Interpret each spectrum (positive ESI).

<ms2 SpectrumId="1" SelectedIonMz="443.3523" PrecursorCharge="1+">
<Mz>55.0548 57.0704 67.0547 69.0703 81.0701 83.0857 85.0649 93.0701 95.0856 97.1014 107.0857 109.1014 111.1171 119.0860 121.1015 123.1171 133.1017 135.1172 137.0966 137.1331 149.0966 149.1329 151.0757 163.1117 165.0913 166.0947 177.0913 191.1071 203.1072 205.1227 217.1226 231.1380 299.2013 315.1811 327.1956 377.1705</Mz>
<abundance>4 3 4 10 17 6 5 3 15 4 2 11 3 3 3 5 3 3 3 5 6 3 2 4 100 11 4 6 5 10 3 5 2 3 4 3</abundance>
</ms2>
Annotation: The ion is C29H47O3+. Likely class: Prenol lipids. Confidence 1.00. RT 5.5 min.
Peak assignments: 69.0703 C5H9+ | 81.0701 C6H9+ | 83.0857 C6H11+ | 85.0649 C5H9O+ | 95.0856 C7H11+ | 109.1014 C8H13+ | 123.1171 C9H15+ | 137.1331 C10H17+ | 149.0966 C10H13O+ | 165.0913 C10H13O2+ | 177.0913 C11H13O2+ | 191.1071 C12H15O2+ | 203.1072 C13H15O2+ | 205.1227 C13H17O2+ | 231.1380 C15H19O2+

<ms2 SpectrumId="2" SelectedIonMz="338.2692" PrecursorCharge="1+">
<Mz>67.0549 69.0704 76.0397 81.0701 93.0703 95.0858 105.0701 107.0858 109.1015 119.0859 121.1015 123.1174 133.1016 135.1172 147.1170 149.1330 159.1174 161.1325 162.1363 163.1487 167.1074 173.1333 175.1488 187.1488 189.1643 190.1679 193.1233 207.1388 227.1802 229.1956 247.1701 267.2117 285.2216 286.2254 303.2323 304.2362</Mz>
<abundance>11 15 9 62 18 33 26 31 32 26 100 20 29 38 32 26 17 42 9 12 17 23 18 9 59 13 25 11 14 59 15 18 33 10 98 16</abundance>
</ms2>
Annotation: Likely formula C20H32O3 ([M+NH4]+, ion C20H36NO3+). Confidence 0.90. RT 5.3 min.
Peak assignments: 67.0549 C5H7+ | 69.0704 C5H9+ | 81.0701 C6H9+ | 93.0703 C7H9+ | 95.0858 C7H11+ | 105.0701 C8H9+ | 107.0858 C8H11+ | 109.1015 C8H13+ | 119.0859 C9H11+ | 121.1015 C9H13+ | 123.1174 C9H15+ | 133.1016 C10H13+ | 135.1172 C10H15+ | 147.1170 C11H15+ | 149.1330 C11H17+ | 159.1174 C12H15+ | 161.1325 C12H17+ | 163.1487 C12H19+ | 167.1074 C10H15O2+ | 173.1333 C13H17+ | 175.1488 C13H19+ | 189.1643 C14H21+ | 193.1233 C12H17O2+ | 207.1388 C13H19O2+ | 227.1802 C17H23+ | 229.1956 C17H25+ | 267.2117 C20H27+ loss of H9NO3 | 285.2216 C20H29O+ loss of 2 H2O + NH3 | 303.2323 C20H31O2+ loss of H2O + NH3

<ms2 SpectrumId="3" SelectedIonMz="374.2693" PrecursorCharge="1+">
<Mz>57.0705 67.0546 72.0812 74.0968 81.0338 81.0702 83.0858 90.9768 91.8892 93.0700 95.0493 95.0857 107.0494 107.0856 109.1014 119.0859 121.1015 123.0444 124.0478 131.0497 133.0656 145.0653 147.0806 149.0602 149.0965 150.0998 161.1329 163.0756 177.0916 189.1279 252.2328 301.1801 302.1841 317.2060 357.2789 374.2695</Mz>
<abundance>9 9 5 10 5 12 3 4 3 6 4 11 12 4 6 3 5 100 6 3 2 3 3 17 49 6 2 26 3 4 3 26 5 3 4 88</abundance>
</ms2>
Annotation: The ion is C23H36NO3+. Likely class: Phenols. Confidence 1.00. RT 5.3 min.
Peak assignments: 57.0705 C4H9+ | 67.0546 C5H7+ | 72.0812 C4H10N+ | 74.0968 C4H12N+ | 81.0338 C5H5O+ | 81.0702 C6H9+ | 93.0700 C7H9+ | 95.0493 C6H7O+ | 95.0857 C7H11+ | 107.0494 C7H7O+ | 107.0856 C8H11+ | 109.1014 C8H13+ | 121.1015 C9H13+ | 123.0444 C7H7O2+ | 149.0602 C9H9O2+ | 149.0965 C10H13O+ | 163.0756 C10H11O2+ | 189.1279 C13H17O+ | 301.1801 C19H25O3+ loss of C4H11N | 374.2695 C23H36NO3+ precursor

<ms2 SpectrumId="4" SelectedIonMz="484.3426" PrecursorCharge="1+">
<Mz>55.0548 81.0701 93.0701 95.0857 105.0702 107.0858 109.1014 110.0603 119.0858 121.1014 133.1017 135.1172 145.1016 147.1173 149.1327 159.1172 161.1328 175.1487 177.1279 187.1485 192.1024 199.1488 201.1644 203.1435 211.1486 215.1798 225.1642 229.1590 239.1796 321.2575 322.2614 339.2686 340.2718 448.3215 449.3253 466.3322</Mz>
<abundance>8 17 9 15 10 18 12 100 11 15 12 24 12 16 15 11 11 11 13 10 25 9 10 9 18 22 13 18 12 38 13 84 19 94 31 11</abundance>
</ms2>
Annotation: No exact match. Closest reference: Phe-DCA, CC(CCC(=O)NC(Cc1ccccc1)C(=O)O)C1CCC2C3CCC4CC(O)CCC4(C)C3CC(O)C12C ([M+H]+ 540.3684), shifted by -56.0262 (-C3H4O). So [M+H]+ of C30H45NO4. Treat the relationship as a lead only. RT 5.5 min.
Peak assignments: 81.0701 C6H9+ | 93.0701 C7H9+ | 95.0857 C7H11+ | 105.0702 C8H9+ | 107.0858 C8H11+ | 109.1014 C8H13+ | 110.0603 C6H8NO+ | 119.0858 C9H11+ | 121.1014 C9H13+ | 133.1017 C10H13+ | 135.1172 C10H15+ | 145.1016 C11H13+ | 147.1173 C11H15+ | 149.1327 C11H17+ | 159.1172 C12H15+ | 161.1328 C12H17+ | 175.1487 C13H19+ | 177.1279 C12H17O+ | 187.1485 C14H19+ | 192.1024 C11H14NO2+ | 199.1488 C15H19+ | 201.1644 C15H21+ | 203.1435 C14H19O+ | 211.1486 C16H19+ | 215.1798 C16H23+ | 225.1642 C17H21+ | 229.1590 C16H21O+ | 239.1796 C18H23+ | 321.2575 C24H33+ | 339.2686 C24H35O+ | 448.3215 C30H42NO2+ loss of 2 H2O

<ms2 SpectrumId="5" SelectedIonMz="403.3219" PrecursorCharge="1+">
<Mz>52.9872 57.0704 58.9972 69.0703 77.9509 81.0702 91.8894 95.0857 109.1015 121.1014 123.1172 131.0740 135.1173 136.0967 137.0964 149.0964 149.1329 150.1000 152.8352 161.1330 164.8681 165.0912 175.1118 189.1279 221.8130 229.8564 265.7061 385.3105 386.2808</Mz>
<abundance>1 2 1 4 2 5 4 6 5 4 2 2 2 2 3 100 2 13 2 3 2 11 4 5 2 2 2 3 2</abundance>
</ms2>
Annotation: The ion is C26H43O3+. Confidence 1.00. RT 5.7 min.
Peak assignments: 81.0702 C6H9+ | 95.0857 C7H11+ | 109.1015 C8H13+ | 121.1014 C9H13+ | 149.0964 C10H13O+ | 165.0912 C10H13O2+ | 175.1118 C12H15O+ | 189.1279 C13H17O+

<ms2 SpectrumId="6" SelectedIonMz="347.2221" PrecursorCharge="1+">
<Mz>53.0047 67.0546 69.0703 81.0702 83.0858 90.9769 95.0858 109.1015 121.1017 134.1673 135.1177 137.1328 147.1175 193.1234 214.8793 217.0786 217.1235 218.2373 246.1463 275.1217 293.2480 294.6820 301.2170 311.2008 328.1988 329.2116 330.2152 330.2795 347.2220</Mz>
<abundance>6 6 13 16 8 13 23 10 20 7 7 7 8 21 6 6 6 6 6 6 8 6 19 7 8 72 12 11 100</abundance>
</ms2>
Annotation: Likely formula C21H30O4 ([M+H]+, ion C21H31O4+). Confidence 0.84. RT 5.6 min.
Peak assignments: 67.0546 C5H7+ | 69.0703 C5H9+ | 81.0702 C6H9+ | 83.0858 C6H11+ | 95.0858 C7H11+ | 109.1015 C8H13+ | 121.1017 C9H13+ | 135.1177 C10H15+ | 137.1328 C10H17+ | 147.1175 C11H15+ | 193.1234 C12H17O2+ | 217.1235 C14H17O2+ | 301.2170 C20H29O2+ loss of CH2O2 | 311.2008 C21H27O2+ loss of 2 H2O | 329.2116 C21H29O3+ loss of H2O | 347.2220 C21H31O4+ precursor

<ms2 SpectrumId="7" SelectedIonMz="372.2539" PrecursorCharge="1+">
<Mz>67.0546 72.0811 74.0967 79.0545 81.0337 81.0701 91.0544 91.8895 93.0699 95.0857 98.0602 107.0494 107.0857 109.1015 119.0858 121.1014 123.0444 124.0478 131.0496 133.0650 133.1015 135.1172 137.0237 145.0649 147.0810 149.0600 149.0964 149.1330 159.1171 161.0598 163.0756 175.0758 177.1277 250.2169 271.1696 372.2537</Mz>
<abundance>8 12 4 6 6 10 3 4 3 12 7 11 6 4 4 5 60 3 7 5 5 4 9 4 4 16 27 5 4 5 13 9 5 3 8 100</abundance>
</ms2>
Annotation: Likely formula C23H33NO3 ([M+H]+, ion C23H34NO3+). Likely class: Phenols. Confidence 0.96. RT 5.2 min.
Peak assignments: 67.0546 C5H7+ | 72.0811 C4H10N+ | 74.0967 C4H12N+ | 79.0545 C6H7+ | 81.0337 C5H5O+ | 81.0701 C6H9+ | 91.0544 C7H7+ | 93.0699 C7H9+ | 95.0857 C7H11+ | 98.0602 C5H8NO+ | 107.0494 C7H7O+ | 107.0857 C8H11+ | 109.1015 C8H13+ | 119.0858 C9H11+ | 121.1014 C9H13+ | 123.0444 C7H7O2+ | 131.0496 C9H7O+ | 133.0650 C9H9O+ | 133.1015 C10H13+ | 135.1172 C10H15+ | 137.0237 C7H5O3+ | 145.0649 C10H9O+ | 147.0810 C10H11O+ | 149.0600 C9H9O2+ | 149.0964 C10H13O+ | 149.1330 C11H17+ | 159.1171 C12H15+ | 161.0598 C10H9O2+ | 163.0756 C10H11O2+ | 175.0758 C11H11O2+ | 177.1277 C12H17O+ | 250.2169 C16H28NO+ | 271.1696 C18H23O2+ | 372.2537 C23H34NO3+ precursor
Ranked candidates for C23H33NO3 [M+H]+: CC(C)CNC(=O)C=CC=CCCCCCCC=Cc1ccc(O)c(O)c1 (in silico): 18% | CC(C)CNC(=O)C=CCCCCCCCC=Cc1ccc2c(c1)OCO2: 3% | something else: 79%

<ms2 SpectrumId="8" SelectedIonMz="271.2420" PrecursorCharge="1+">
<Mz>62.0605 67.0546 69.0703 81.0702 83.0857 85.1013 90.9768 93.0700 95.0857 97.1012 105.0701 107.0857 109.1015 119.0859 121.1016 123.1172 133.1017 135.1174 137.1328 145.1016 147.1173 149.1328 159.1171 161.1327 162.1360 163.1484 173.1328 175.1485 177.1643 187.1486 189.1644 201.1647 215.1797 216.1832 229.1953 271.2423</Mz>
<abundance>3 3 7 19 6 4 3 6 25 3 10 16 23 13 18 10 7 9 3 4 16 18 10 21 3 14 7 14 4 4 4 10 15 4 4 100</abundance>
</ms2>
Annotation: The ion is C20H31+. Confidence 1.00. RT 5.5 min.
Peak assignments: 67.0546 C5H7+ | 69.0703 C5H9+ | 81.0702 C6H9+ | 83.0857 C6H11+ | 85.1013 C6H13+ | 93.0700 C7H9+ | 95.0857 C7H11+ | 97.1012 C7H13+ | 105.0701 C8H9+ | 107.0857 C8H11+ | 109.1015 C8H13+ | 119.0859 C9H11+ | 121.1016 C9H13+ | 123.1172 C9H15+ | 133.1017 C10H13+ | 135.1174 C10H15+ | 137.1328 C10H17+ | 145.1016 C11H13+ | 147.1173 C11H15+ | 149.1328 C11H17+ | 159.1171 C12H15+ | 161.1327 C12H17+ | 163.1484 C12H19+ | 173.1328 C13H17+ loss of C7H14 | 175.1485 C13H19+ loss of C7H12 | 177.1643 C13H21+ loss of C7H10 | 187.1486 C14H19+ loss of C6H12 | 189.1644 C14H21+ loss of C6H10 | 201.1647 C15H21+ loss of C5H10 | 215.1797 C16H23+ loss of C4H8 | 229.1953 C17H25+ loss of C3H6 | 271.2423 C20H31+ precursor

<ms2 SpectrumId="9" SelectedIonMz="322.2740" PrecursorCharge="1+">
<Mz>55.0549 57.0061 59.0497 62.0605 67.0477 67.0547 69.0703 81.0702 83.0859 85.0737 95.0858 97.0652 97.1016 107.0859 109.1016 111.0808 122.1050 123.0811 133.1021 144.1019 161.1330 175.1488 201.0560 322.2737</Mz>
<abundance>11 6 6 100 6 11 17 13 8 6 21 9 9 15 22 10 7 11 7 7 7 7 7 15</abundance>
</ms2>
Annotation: Level 3: NAE 18:3 | C20H35NO2 | [M+H]+. The chain is known only by its carbons and double bonds. RT 5.6 min.
Peak assignments: 55.0549 C4H7+ | 59.0497 C3H7O+ | 62.0605 C2H8NO+ | 67.0547 C5H7+ | 69.0703 C5H9+ | 81.0702 C6H9+ | 83.0859 C6H11+ | 95.0858 C7H11+ | 97.0652 C6H9O+ | 97.1016 C7H13+ | 107.0859 C8H11+ | 109.1016 C8H13+ | 111.0808 C7H11O+ | 123.0811 C8H11O+ | 133.1021 C10H13+ | 144.1019 C7H14NO2+ | 161.1330 C12H17+ | 175.1488 C13H19+ | 322.2737 C20H36NO2+ precursor

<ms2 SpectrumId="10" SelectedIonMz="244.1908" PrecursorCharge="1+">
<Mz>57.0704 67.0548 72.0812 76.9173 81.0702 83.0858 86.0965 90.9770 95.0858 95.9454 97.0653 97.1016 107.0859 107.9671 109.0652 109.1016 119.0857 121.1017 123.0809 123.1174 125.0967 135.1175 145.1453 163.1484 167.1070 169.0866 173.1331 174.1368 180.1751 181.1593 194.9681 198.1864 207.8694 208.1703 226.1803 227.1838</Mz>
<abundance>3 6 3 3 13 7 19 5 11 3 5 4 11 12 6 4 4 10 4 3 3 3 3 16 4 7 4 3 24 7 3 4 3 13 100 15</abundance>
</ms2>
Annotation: Likely formula C13H25NO3 ([M+H]+, ion C13H26NO3+). Likely class: Fatty Acyls. Confidence 0.94. RT 5.6 min.
Peak assignments: 67.0548 C5H7+ | 81.0702 C6H9+ | 83.0858 C6H11+ | 86.0965 C5H12N+ | 95.0858 C7H11+ | 97.0653 C6H9O+ | 97.1016 C7H13+ | 107.0859 C8H11+ | 109.0652 C7H9O+ | 109.1016 C8H13+ | 121.1017 C9H13+ | 163.1484 C12H19+ loss of CH7NO3 | 167.1070 C10H15O2+ loss of C3H11NO | 180.1751 C12H22N+ loss of CH2O2 + H2O | 181.1593 C12H21O+ loss of CH5NO2 | 198.1864 C12H24NO+ loss of CH2O2 | 208.1703 C13H22NO+ loss of 2 H2O | 226.1803 C13H24NO2+ loss of H2O
Ranked candidates for C13H25NO3 [M+H]+: 13-amino-13-oxotridecanoic acid, NC(=O)CCCCCCCCCCCC(=O)O (in silico): 21% | something else: 79%

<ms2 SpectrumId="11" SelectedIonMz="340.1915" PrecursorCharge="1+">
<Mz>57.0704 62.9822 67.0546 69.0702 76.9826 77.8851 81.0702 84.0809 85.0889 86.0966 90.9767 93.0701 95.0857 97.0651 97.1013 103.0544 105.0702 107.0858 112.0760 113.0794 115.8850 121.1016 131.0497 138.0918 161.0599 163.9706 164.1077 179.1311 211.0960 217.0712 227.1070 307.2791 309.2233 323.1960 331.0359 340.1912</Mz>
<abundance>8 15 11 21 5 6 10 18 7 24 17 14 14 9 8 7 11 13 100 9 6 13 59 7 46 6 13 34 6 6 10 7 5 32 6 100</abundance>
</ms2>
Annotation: The ion is C21H26NO3+. Likely class: Benzodioxoles. Confidence 0.99. RT 5.4 min.
Peak assignments: 57.0704 C4H9+ | 67.0546 C5H7+ | 69.0702 C5H9+ | 81.0702 C6H9+ | 84.0809 C5H10N+ | 86.0966 C5H12N+ | 93.0701 C7H9+ | 95.0857 C7H11+ | 97.0651 C6H9O+ | 97.1013 C7H13+ | 103.0544 C8H7+ | 105.0702 C8H9+ | 107.0858 C8H11+ | 112.0760 C6H10NO+ | 121.1016 C9H13+ | 131.0497 C9H7O+ | 138.0918 C8H12NO+ | 161.0599 C10H9O2+ | 164.1077 C10H14NO+ | 179.1311 C11H17NO+• | 227.1070 C15H15O2+ | 340.1912 C21H26NO3+ precursor

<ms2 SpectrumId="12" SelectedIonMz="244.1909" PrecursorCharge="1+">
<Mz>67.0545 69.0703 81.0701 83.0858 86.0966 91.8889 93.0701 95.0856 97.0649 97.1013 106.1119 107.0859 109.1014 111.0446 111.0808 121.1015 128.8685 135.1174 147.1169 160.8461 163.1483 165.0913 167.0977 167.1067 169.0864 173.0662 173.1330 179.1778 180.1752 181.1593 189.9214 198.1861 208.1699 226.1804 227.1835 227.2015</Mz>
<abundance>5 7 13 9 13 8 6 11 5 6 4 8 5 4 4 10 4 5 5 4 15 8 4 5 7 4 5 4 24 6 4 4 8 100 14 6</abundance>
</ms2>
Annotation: Likely formula C13H25NO3 ([M+H]+, ion C13H26NO3+). Likely class: Fatty Acyls. Confidence 0.94. RT 5.1 min.
Peak assignments: 67.0545 C5H7+ | 69.0703 C5H9+ | 81.0701 C6H9+ | 83.0858 C6H11+ | 86.0966 C5H12N+ | 93.0701 C7H9+ | 95.0856 C7H11+ | 97.0649 C6H9O+ | 97.1013 C7H13+ | 107.0859 C8H11+ | 109.1014 C8H13+ | 121.1015 C9H13+ | 135.1174 C10H15+ | 147.1169 C11H15+ loss of C2H11NO3 | 163.1483 C12H19+ loss of CH7NO3 | 167.1067 C10H15O2+ loss of C3H11NO | 173.1330 C13H17+ loss of H9NO3 | 180.1752 C12H22N+ loss of CH2O2 + H2O | 181.1593 C12H21O+ loss of CH5NO2 | 198.1861 C12H24NO+ loss of CH2O2 | 208.1699 C13H22NO+ loss of 2 H2O | 226.1804 C13H24NO2+ loss of H2O
Ranked candidates for C13H25NO3 [M+H]+: 13-amino-13-oxotridecanoic acid, NC(=O)CCCCCCCCCCCC(=O)O (in silico): 21% | something else: 79%

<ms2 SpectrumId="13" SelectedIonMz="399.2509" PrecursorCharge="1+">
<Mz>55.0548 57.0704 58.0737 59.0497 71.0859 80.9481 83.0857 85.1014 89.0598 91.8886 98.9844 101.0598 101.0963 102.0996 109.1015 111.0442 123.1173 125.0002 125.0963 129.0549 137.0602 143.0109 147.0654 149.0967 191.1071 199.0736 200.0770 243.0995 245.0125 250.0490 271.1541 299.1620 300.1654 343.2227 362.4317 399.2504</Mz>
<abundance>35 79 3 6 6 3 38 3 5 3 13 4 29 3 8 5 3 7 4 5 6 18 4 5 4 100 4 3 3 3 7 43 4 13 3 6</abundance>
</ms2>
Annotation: C18H39O7P, seen as [M+H]+; assigned to Tri(butoxyethyl)phosphate, CCCCOCCOP(=O)(OCCOCCCC)OCCOCCCC. Likely class: Organic phosphoric acids and derivatives. Confidence 0.94. RT 5.6 min.
Peak assignments: 55.0548 C4H7+ | 57.0704 C4H9+ (piece *CCCC) | 59.0497 C3H7O+ | 71.0859 C5H11+ | 83.0857 C6H11+ | 89.0598 C4H9O2+ | 98.9844 H4O4P+ | 101.0598 C5H9O2+ | 101.0963 C6H13O+ (piece *CCOCCCC) | 109.1015 C8H13+ | 111.0442 C6H7O2+ | 125.0002 C2H6O4P+ | 129.0549 C6H9O3+ | 137.0602 C8H9O2+ | 143.0109 C2H8O5P+ | 149.0967 C10H13O+ | 191.1071 C12H15O2+ | 199.0736 C6H16O5P+ | 299.1620 C12H28O6P+ (piece *OP(=O)(OCCOCCCC)OCCOCCCC) | 399.2504 C18H40O7P+ precursor
Ranked candidates for C18H39O7P [M+H]+: Tri(butoxyethyl)phosphate, CCCCOCCOP(=O)(OCCOCCCC)OCCOCCCC: 94% | something else: 6%

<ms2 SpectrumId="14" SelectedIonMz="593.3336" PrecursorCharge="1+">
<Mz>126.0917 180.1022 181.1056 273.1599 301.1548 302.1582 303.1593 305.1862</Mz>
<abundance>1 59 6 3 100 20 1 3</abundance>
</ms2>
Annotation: The ion is C33H45N4O6+. Likely class: Tetrapyrroles and derivatives. Confidence 1.00. RT 5.7 min.
Peak assignments: 180.1022 C10H14NO2+ | 301.1548 C17H21N2O3+

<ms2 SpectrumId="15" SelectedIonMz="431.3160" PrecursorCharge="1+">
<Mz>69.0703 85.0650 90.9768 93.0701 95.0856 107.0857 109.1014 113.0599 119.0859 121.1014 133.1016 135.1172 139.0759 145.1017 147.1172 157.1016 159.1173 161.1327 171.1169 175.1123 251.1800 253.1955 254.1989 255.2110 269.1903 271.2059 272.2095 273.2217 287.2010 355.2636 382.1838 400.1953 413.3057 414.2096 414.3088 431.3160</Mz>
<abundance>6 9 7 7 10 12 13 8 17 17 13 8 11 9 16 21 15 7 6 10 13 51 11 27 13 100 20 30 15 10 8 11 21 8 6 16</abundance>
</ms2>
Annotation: The ion is C27H43O4+. Likely class: Steroids and steroid derivatives. Confidence 1.00. RT 5.5 min.
Peak assignments: 69.0703 C5H9+ | 85.0650 C5H9O+ | 93.0701 C7H9+ | 95.0856 C7H11+ | 107.0857 C8H11+ | 109.1014 C8H13+ | 113.0599 C6H9O2+ | 119.0859 C9H11+ | 121.1014 C9H13+ | 133.1016 C10H13+ | 135.1172 C10H15+ | 139.0759 C8H11O2+ | 145.1017 C11H13+ | 147.1172 C11H15+ | 157.1016 C12H13+ | 159.1173 C12H15+ | 161.1327 C12H17+ | 171.1169 C13H15+ | 175.1123 C12H15O+ | 253.1955 C19H25+ | 255.2110 C19H27+ | 269.1903 C19H25O+ | 271.2059 C19H27O+ | 273.2217 C19H29O+ | 287.2010 C19H27O2+ | 355.2636 C24H35O2+ loss of C3H8O2 | 413.3057 C27H41O3+ loss of H2O | 431.3160 C27H43O4+ precursor

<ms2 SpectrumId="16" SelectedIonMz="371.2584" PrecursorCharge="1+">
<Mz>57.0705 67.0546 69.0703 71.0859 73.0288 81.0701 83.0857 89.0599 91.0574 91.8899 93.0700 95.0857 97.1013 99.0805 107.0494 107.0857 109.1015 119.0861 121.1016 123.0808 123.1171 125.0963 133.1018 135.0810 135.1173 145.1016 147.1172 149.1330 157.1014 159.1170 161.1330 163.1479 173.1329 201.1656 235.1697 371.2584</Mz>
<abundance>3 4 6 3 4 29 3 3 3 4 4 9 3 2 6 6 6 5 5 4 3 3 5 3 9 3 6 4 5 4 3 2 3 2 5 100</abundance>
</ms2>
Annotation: The ion is C24H35O3+. Likely class: Steroids and steroid derivatives. Confidence 1.00. RT 5.7 min.
Peak assignments: 57.0705 C4H9+ | 67.0546 C5H7+ | 69.0703 C5H9+ | 71.0859 C5H11+ | 73.0288 C3H5O2+ | 81.0701 C6H9+ | 83.0857 C6H11+ | 93.0700 C7H9+ | 95.0857 C7H11+ | 97.1013 C7H13+ | 99.0805 C6H11O+ | 107.0494 C7H7O+ | 107.0857 C8H11+ | 109.1015 C8H13+ | 119.0861 C9H11+ | 121.1016 C9H13+ | 123.0808 C8H11O+ | 123.1171 C9H15+ | 125.0963 C8H13O+ | 133.1018 C10H13+ | 135.0810 C9H11O+ | 135.1173 C10H15+ | 145.1016 C11H13+ | 147.1172 C11H15+ | 149.1330 C11H17+ | 157.1014 C12H13+ | 159.1170 C12H15+ | 161.1330 C12H17+ | 163.1479 C12H19+ | 173.1329 C13H17+ | 235.1697 C15H23O2+ | 371.2584 C24H35O3+ precursor

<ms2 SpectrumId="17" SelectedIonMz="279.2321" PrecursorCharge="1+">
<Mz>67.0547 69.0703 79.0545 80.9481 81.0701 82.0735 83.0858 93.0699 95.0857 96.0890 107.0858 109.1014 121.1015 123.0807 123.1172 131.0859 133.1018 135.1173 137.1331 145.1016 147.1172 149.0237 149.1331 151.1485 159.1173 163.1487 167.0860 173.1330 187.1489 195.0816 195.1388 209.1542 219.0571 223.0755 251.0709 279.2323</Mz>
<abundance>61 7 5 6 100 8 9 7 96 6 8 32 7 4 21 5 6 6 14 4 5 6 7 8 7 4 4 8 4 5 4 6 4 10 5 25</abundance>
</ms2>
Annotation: The ion is C18H31O2+. Likely class: Fatty Acyls. Confidence 1.00. RT 5.4 min.
Peak assignments: 67.0547 C5H7+ | 69.0703 C5H9+ | 79.0545 C6H7+ | 81.0701 C6H9+ | 83.0858 C6H11+ | 93.0699 C7H9+ | 95.0857 C7H11+ | 107.0858 C8H11+ | 109.1014 C8H13+ | 121.1015 C9H13+ | 123.1172 C9H15+ | 131.0859 C10H11+ | 133.1018 C10H13+ | 135.1173 C10H15+ | 137.1331 C10H17+ | 145.1016 C11H13+ | 147.1172 C11H15+ | 149.1331 C11H17+ | 151.1485 C11H19+ | 163.1487 C12H19+ | 209.1542 C13H21O2+ loss of C5H10 | 279.2323 C18H31O2+ precursor

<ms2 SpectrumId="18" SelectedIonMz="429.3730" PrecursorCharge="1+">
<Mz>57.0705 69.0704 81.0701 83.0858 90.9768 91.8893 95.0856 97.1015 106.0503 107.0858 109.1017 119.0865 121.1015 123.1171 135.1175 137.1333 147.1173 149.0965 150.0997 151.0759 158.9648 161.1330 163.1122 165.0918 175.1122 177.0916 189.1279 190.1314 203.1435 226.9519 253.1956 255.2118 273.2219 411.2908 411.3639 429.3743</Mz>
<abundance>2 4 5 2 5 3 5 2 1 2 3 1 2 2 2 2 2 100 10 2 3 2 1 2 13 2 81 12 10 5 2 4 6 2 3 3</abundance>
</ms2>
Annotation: The ion is C29H49O2+. Likely class: Prenol lipids. Confidence 1.00. RT 5.3 min.
Peak assignments: 81.0701 C6H9+ | 95.0856 C7H11+ | 149.0965 C10H13O+ | 175.1122 C12H15O+ | 189.1279 C13H17O+ | 203.1435 C14H19O+ | 255.2118 C19H27+ | 273.2219 C19H29O+ | 429.3743 C29H49O2+ precursor

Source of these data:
Source: Homo sapiens
Instrument: Q Exactive
Study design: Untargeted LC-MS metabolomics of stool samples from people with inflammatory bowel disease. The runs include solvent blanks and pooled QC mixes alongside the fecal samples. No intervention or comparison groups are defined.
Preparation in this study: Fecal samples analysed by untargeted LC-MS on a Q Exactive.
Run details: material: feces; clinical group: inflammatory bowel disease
Study: IBD Stool Samples Metabolomics
